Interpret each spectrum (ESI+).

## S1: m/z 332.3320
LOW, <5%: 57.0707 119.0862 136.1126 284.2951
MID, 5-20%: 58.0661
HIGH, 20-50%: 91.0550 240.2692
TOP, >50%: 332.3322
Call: Benzyl-dimethyl-tetradecylammonium, CCCCCCCCCCCCCC[N+](C)(C)Cc1ccccc1 or a close isomer (C23H42N, [M]+). Class: Benzene and substituted derivatives. It comes off at 15.4 min.
Peaks: 332.3322 C23H42N+ precursor; 240.2692 C16H34N+ loss of C7H8; 136.1126 C9H14N+ loss of C14H28; 119.0862 C9H11+; 91.0550 C7H7+; 58.0661 C3H8N+; 57.0707 C4H9+
Structure candidates for C23H42N [M]+, most likely first: Benzyl-dimethyl-tetradecylammonium, CCCCCCCCCCCCCC[N+](C)(C)Cc1ccccc1 (0.94); other (0.06)

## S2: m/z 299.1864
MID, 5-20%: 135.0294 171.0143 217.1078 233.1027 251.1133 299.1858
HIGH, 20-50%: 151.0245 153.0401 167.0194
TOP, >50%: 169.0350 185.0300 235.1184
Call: No annotation. It comes off at 15.7 min.

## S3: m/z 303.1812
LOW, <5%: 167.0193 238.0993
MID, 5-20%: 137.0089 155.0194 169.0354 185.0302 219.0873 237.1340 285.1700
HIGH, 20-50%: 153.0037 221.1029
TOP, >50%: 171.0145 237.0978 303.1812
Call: No confident match or formula. It comes off at 15.7 min.

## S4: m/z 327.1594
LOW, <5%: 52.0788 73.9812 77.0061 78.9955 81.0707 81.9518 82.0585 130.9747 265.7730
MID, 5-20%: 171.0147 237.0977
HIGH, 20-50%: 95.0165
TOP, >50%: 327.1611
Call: No confident match or formula. It comes off at 15.7 min.

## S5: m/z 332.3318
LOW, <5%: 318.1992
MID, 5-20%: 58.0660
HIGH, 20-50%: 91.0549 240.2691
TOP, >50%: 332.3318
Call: Benzyl-dimethyl-tetradecylammonium, CCCCCCCCCCCCCC[N+](C)(C)Cc1ccccc1 or a close isomer (C23H42N, [M]+). Class: Benzene and substituted derivatives. It comes off at 15.8 min.
Peaks: 332.3318 C23H42N+ precursor; 240.2691 C16H34N+ loss of C7H8; 91.0549 C7H7+; 58.0660 C3H8N+
Structure candidates for C23H42N [M]+, most likely first: Benzyl-dimethyl-tetradecylammonium, CCCCCCCCCCCCCC[N+](C)(C)Cc1ccccc1 (0.96); other (0.04)

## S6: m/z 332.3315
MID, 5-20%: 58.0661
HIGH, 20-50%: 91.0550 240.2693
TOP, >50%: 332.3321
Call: Benzyl-dimethyl-tetradecylammonium, CCCCCCCCCCCCCC[N+](C)(C)Cc1ccccc1 or a close isomer (C23H42N, [M]+). Class: Benzene and substituted derivatives. It comes off at 16.1 min.
Peaks: 332.3321 C23H42N+ precursor; 240.2693 C16H34N+ loss of C7H8; 91.0550 C7H7+; 58.0661 C3H8N+
Structure candidates for C23H42N [M]+, most likely first: Benzyl-dimethyl-tetradecylammonium, CCCCCCCCCCCCCC[N+](C)(C)Cc1ccccc1 (0.97); other (0.03)

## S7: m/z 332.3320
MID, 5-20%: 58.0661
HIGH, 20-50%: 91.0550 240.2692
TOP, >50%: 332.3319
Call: Benzyl-dimethyl-tetradecylammonium, CCCCCCCCCCCCCC[N+](C)(C)Cc1ccccc1 or a close isomer (C23H42N, [M]+). Class: Benzene and substituted derivatives. It comes off at 16.5 min.
Peaks: 332.3319 C23H42N+ precursor; 240.2692 C16H34N+ loss of C7H8; 91.0550 C7H7+; 58.0661 C3H8N+
Structure candidates for C23H42N [M]+, most likely first: Benzyl-dimethyl-tetradecylammonium, CCCCCCCCCCCCCC[N+](C)(C)Cc1ccccc1 (0.97); other (0.03)

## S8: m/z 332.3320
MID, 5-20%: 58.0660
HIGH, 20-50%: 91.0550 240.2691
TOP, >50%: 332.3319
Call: Benzyl-dimethyl-tetradecylammonium, CCCCCCCCCCCCCC[N+](C)(C)Cc1ccccc1 or a close isomer (C23H42N, [M]+). Class: Benzene and substituted derivatives. It comes off at 16.8 min.
Peaks: 332.3319 C23H42N+ precursor; 240.2691 C16H34N+ loss of C7H8; 91.0550 C7H7+; 58.0660 C3H8N+
Structure candidates for C23H42N [M]+, most likely first: Benzyl-dimethyl-tetradecylammonium, CCCCCCCCCCCCCC[N+](C)(C)Cc1ccccc1 (0.97); other (0.03)

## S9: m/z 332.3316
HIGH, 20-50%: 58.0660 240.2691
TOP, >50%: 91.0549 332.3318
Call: Benzyl-dimethyl-tetradecylammonium, CCCCCCCCCCCCCC[N+](C)(C)Cc1ccccc1 or a close isomer (C23H42N, [M]+). It comes off at 17.1 min.
Peaks: 332.3318 C23H42N+ precursor; 240.2691 C16H34N+ loss of C7H8; 91.0549 C7H7+; 58.0660 C3H8N+
Structure candidates for C23H42N [M]+, most likely first: Benzyl-dimethyl-tetradecylammonium, CCCCCCCCCCCCCC[N+](C)(C)Cc1ccccc1 (0.97); other (0.03)

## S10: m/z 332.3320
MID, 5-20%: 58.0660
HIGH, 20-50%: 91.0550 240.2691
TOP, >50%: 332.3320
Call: Benzyl-dimethyl-tetradecylammonium, CCCCCCCCCCCCCC[N+](C)(C)Cc1ccccc1 or a close isomer (C23H42N, [M]+). Class: Benzene and substituted derivatives. It comes off at 17.5 min.
Peaks: 332.3320 C23H42N+ precursor; 240.2691 C16H34N+ loss of C7H8; 91.0550 C7H7+; 58.0660 C3H8N+
Structure candidates for C23H42N [M]+, most likely first: Benzyl-dimethyl-tetradecylammonium, CCCCCCCCCCCCCC[N+](C)(C)Cc1ccccc1 (0.97); other (0.03)

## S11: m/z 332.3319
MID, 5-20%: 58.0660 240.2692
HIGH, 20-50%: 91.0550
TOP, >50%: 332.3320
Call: Benzyl-dimethyl-tetradecylammonium, CCCCCCCCCCCCCC[N+](C)(C)Cc1ccccc1 or a close isomer (C23H42N, [M]+). Class: Benzene and substituted derivatives. It comes off at 17.8 min.
Peaks: 332.3320 C23H42N+ precursor; 240.2692 C16H34N+ loss of C7H8; 91.0550 C7H7+; 58.0660 C3H8N+
Structure candidates for C23H42N [M]+, most likely first: Benzyl-dimethyl-tetradecylammonium, CCCCCCCCCCCCCC[N+](C)(C)Cc1ccccc1 (0.97); other (0.03)

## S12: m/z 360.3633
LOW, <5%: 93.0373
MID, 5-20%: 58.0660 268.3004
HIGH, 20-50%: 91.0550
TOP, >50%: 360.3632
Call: Cetalkonium, CCCCCCCCCCCCCCCC[N+](C)(C)Cc1ccccc1 or a close isomer (C25H46N, [M]+). Class: Benzene and substituted derivatives. It comes off at 17.8 min.
Peaks: 360.3632 C25H46N+ precursor; 268.3004 C18H38N+ loss of C7H8; 91.0550 C7H7+; 58.0660 C3H8N+
Structure candidates for C25H46N [M]+, most likely first: Cetalkonium, CCCCCCCCCCCCCCCC[N+](C)(C)Cc1ccccc1 (0.96); other (0.04)

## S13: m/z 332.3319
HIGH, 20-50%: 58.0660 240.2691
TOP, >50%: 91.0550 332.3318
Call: Benzyl-dimethyl-tetradecylammonium, CCCCCCCCCCCCCC[N+](C)(C)Cc1ccccc1 or a close isomer (C23H42N, [M]+). Class: Benzene and substituted derivatives. It comes off at 18.2 min.
Peaks: 332.3318 C23H42N+ precursor; 240.2691 C16H34N+ loss of C7H8; 91.0550 C7H7+; 58.0660 C3H8N+
Structure candidates for C23H42N [M]+, most likely first: Benzyl-dimethyl-tetradecylammonium, CCCCCCCCCCCCCC[N+](C)(C)Cc1ccccc1 (0.97); other (0.03)

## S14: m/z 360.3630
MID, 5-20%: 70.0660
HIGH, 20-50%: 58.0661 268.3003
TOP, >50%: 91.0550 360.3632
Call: Cetalkonium, CCCCCCCCCCCCCCCC[N+](C)(C)Cc1ccccc1 or a close isomer (C25H46N, [M]+). It comes off at 18.2 min.
Peaks: 360.3632 C25H46N+ precursor; 268.3003 C18H38N+ loss of C7H8; 91.0550 C7H7+; 70.0660 C4H8N+; 58.0661 C3H8N+
Structure candidates for C25H46N [M]+, most likely first: Cetalkonium, CCCCCCCCCCCCCCCC[N+](C)(C)Cc1ccccc1 (0.97); other (0.03)

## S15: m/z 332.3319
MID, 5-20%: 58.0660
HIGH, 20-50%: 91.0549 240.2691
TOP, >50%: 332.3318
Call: Benzyl-dimethyl-tetradecylammonium, CCCCCCCCCCCCCC[N+](C)(C)Cc1ccccc1 or a close isomer (C23H42N, [M]+). Class: Benzene and substituted derivatives. It comes off at 18.5 min.
Peaks: 332.3318 C23H42N+ precursor; 240.2691 C16H34N+ loss of C7H8; 91.0549 C7H7+; 58.0660 C3H8N+
Structure candidates for C23H42N [M]+, most likely first: Benzyl-dimethyl-tetradecylammonium, CCCCCCCCCCCCCC[N+](C)(C)Cc1ccccc1 (0.97); other (0.03)

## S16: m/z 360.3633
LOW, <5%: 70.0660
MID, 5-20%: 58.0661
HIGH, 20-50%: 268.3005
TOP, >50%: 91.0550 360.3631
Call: Cetalkonium, CCCCCCCCCCCCCCCC[N+](C)(C)Cc1ccccc1 or a close isomer (C25H46N, [M]+). Class: Benzene and substituted derivatives. It comes off at 18.5 min.
Peaks: 360.3631 C25H46N+ precursor; 268.3005 C18H38N+ loss of C7H8; 91.0550 C7H7+; 70.0660 C4H8N+; 58.0661 C3H8N+
Structure candidates for C25H46N [M]+, most likely first: Cetalkonium, CCCCCCCCCCCCCCCC[N+](C)(C)Cc1ccccc1 (0.96); other (0.04)

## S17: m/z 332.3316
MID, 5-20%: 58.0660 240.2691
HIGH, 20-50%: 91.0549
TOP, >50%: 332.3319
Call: Benzyl-dimethyl-tetradecylammonium, CCCCCCCCCCCCCC[N+](C)(C)Cc1ccccc1 or a close isomer (C23H42N, [M]+). Class: Benzene and substituted derivatives. It comes off at 18.8 min.
Peaks: 332.3319 C23H42N+ precursor; 240.2691 C16H34N+ loss of C7H8; 91.0549 C7H7+; 58.0660 C3H8N+
Structure candidates for C23H42N [M]+, most likely first: Benzyl-dimethyl-tetradecylammonium, CCCCCCCCCCCCCC[N+](C)(C)Cc1ccccc1 (0.97); other (0.03)

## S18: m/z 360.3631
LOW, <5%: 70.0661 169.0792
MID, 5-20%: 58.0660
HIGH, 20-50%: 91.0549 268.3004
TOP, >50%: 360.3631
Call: Cetalkonium, CCCCCCCCCCCCCCCC[N+](C)(C)Cc1ccccc1 or a close isomer (C25H46N, [M]+). Class: Benzene and substituted derivatives. It comes off at 18.9 min.
Peaks: 360.3631 C25H46N+ precursor; 268.3004 C18H38N+ loss of C7H8; 91.0549 C7H7+; 70.0661 C4H8N+; 58.0660 C3H8N+
Structure candidates for C25H46N [M]+, most likely first: Cetalkonium, CCCCCCCCCCCCCCCC[N+](C)(C)Cc1ccccc1 (0.96); other (0.04)

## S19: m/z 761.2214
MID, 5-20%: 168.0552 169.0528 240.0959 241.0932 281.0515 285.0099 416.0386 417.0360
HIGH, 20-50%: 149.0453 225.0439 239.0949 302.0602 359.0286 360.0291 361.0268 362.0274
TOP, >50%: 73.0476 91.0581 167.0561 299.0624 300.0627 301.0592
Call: Unknown. It comes off at 18.9 min.

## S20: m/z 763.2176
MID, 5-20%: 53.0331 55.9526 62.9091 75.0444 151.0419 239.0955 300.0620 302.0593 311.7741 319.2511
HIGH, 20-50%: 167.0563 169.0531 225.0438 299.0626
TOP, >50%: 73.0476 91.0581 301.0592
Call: Unknown. It comes off at 19.0 min.

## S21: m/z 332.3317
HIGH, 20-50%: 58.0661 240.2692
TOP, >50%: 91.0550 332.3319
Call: Benzyl-dimethyl-tetradecylammonium, CCCCCCCCCCCCCC[N+](C)(C)Cc1ccccc1 or a close isomer (C23H42N, [M]+). Class: Benzene and substituted derivatives. It comes off at 19.2 min.
Peaks: 332.3319 C23H42N+ precursor; 240.2692 C16H34N+ loss of C7H8; 91.0550 C7H7+; 58.0661 C3H8N+
Structure candidates for C23H42N [M]+, most likely first: Benzyl-dimethyl-tetradecylammonium, CCCCCCCCCCCCCC[N+](C)(C)Cc1ccccc1 (0.97); other (0.03)

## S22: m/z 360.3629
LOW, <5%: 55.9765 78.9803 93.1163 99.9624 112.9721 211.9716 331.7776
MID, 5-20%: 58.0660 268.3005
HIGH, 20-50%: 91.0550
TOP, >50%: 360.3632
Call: Cetalkonium, CCCCCCCCCCCCCCCC[N+](C)(C)Cc1ccccc1 or a close isomer (C25H46N, [M]+). Class: Benzene and substituted derivatives. It comes off at 19.2 min.
Peaks: 360.3632 C25H46N+ precursor; 268.3005 C18H38N+ loss of C7H8; 91.0550 C7H7+; 58.0660 C3H8N+
Structure candidates for C25H46N [M]+, most likely first: Cetalkonium, CCCCCCCCCCCCCCCC[N+](C)(C)Cc1ccccc1 (0.96); other (0.04)

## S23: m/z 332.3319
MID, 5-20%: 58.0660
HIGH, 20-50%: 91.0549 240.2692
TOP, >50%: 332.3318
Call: Benzyl-dimethyl-tetradecylammonium, CCCCCCCCCCCCCC[N+](C)(C)Cc1ccccc1 or a close isomer (C23H42N, [M]+). It comes off at 19.5 min.
Peaks: 332.3318 C23H42N+ precursor; 240.2692 C16H34N+ loss of C7H8; 91.0549 C7H7+; 58.0660 C3H8N+
Structure candidates for C23H42N [M]+, most likely first: Benzyl-dimethyl-tetradecylammonium, CCCCCCCCCCCCCC[N+](C)(C)Cc1ccccc1 (0.96); other (0.04)

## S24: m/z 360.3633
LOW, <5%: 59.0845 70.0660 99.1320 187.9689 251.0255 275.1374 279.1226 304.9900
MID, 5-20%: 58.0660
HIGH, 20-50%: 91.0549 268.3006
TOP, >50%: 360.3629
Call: Cetalkonium, CCCCCCCCCCCCCCCC[N+](C)(C)Cc1ccccc1 or a close isomer (C25H46N, [M]+). Class: Benzene and substituted derivatives. It comes off at 19.5 min.
Peaks: 360.3629 C25H46N+ precursor; 268.3006 C18H38N+ loss of C7H8; 91.0549 C7H7+; 70.0660 C4H8N+; 58.0660 C3H8N+
Structure candidates for C25H46N [M]+, most likely first: Cetalkonium, CCCCCCCCCCCCCCCC[N+](C)(C)Cc1ccccc1 (0.95); other (0.05)

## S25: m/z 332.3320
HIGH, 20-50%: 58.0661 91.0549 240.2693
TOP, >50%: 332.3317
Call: Benzyl-dimethyl-tetradecylammonium, CCCCCCCCCCCCCC[N+](C)(C)Cc1ccccc1 or a close isomer (C23H42N, [M]+). Class: Benzene and substituted derivatives. It comes off at 19.9 min.
Peaks: 332.3317 C23H42N+ precursor; 240.2693 C16H34N+ loss of C7H8; 91.0549 C7H7+; 58.0661 C3H8N+
Structure candidates for C23H42N [M]+, most likely first: Benzyl-dimethyl-tetradecylammonium, CCCCCCCCCCCCCC[N+](C)(C)Cc1ccccc1 (0.96); other (0.04)

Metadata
Organism: Pseudomonas frederiksbergensis
MS platform: Q Exactive
Preparation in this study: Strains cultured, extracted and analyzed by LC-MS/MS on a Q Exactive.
Strain: OS210
Data set: Tiny Earth JGI strains Batch 1
Repository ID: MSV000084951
